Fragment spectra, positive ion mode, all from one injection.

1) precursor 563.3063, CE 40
• 151.0479=5 = C5H8N2NaO2+
• 152.0325=6 = C5H7NNaO3+
• 169.0588=10 = C5H10N2NaO3+
• 267.1559=4 = C10H23N2O6+
• 276.1210=12 = C13H19NNaO4+
• 285.1661=4
• 293.1476=100 = C13H22N2NaO4+
• 335.1817=11 = C14H27N2O7+
• 391.2456=4
Annotation?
Ion formula C26H44N4NaO8+; adduct and structure open. (p = 0.99).

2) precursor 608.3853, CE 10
• 133.0858=9 = C6H13O3+ from *CCOCCOCCO
• 140.1202=4
• 167.9952=5
• 177.1119=8 = C8H17O4+ from *CCOCCOCCOCCO
• 339.7799=6
• 572.3284=6
• 575.4310=6
• 591.3585=34 = C26H55O14+ (NH3 lost)
• 601.1859=5
• 608.3860=100 = precursor
Annotation?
C26H54O14, seen as [M+NH4]+; assigned to HO-PEG13-OH, OCCOCCOCCOCCOCCOCCOCCOCCOCCOCCOCCOCCOCCO. (p = 0.96).
Structure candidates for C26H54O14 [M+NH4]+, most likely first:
- HO-PEG13-OH, OCCOCCOCCOCCOCCOCCOCCOCCOCCOCCOCCOCCOCCO: 0.96
- something else: 0.04

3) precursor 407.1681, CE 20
• 231.1011=10 = C14H15O3+
• 231.1357=100 = C13H20NaO2+
• 407.1680=7 = precursor
Best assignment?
C19H28NaO8+; most likely C19H28O8 as [M+Na]+. No structure assigned. (p = 0.94).

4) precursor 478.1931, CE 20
• 178.2282=4
• 249.1127=22 = C14H17O4+
• 267.1232=100 = C14H19O5+
• 285.1338=17 = C14H21O6+
• 316.0277=12
Identity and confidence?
C20H32NO12+; most likely C20H28O12 as [M+NH4]+. No structure assigned. (p = 0.92).

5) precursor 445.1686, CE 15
• 76.9385=5
• 269.0789=13
• 269.1360=100 = C12H22NaO5+
• 287.1176=6
• 308.0505=6
• 322.6955=5
• 403.1265=6
• 404.0879=7
• 439.8436=11
• 445.1680=88 = precursor
Annotation?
Ion formula C18H30NaO11+; adduct and structure open. Another ion of the same compound would help confirm this. (p = 0.93).

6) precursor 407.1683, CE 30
• 199.0215=4 = C6H8NaO6+
• 231.1017=26 = C14H15O3+
• 231.1358=100 = C13H20NaO2+
Annotation?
C19H28NaO8+; most likely C19H28O8 as [M+Na]+. No structure assigned. (p = 0.95).

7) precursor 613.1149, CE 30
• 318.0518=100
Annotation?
C12H13N3O4S, seen as [2M+Na]+; assigned to Acetyl-sulfamethoxazole, CC(=O)Nc1ccc(S(=O)(=O)Nc2cc(C)on2)cc1. Another ion of the same compound would help confirm this. (p = 0.93).

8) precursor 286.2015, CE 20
• 60.0808=6 = C3H10N+
• 85.0286=34 = C4H5O2+
• 97.1012=6 = C7H13+
• 200.0924=2 = C9H14NO4+ (C6H14 lost)
• 204.8892=3
• 206.0813=4
• 222.8994=4
• 227.1278=31 = C12H19O4+ (C3H9N lost)
• 240.9099=4
• 242.2489=3
• 244.8859=4
• 245.0484=4
• 263.0434=3
• 263.0598=8
• 268.0981=3
• 280.9059=6
• 281.0697=4
• 286.2021=100 = precursor
What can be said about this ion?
Level 3: CAR 8:1 | C15H27NO4 | [M+H]+.

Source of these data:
Study organism: Homo sapiens
Dataset: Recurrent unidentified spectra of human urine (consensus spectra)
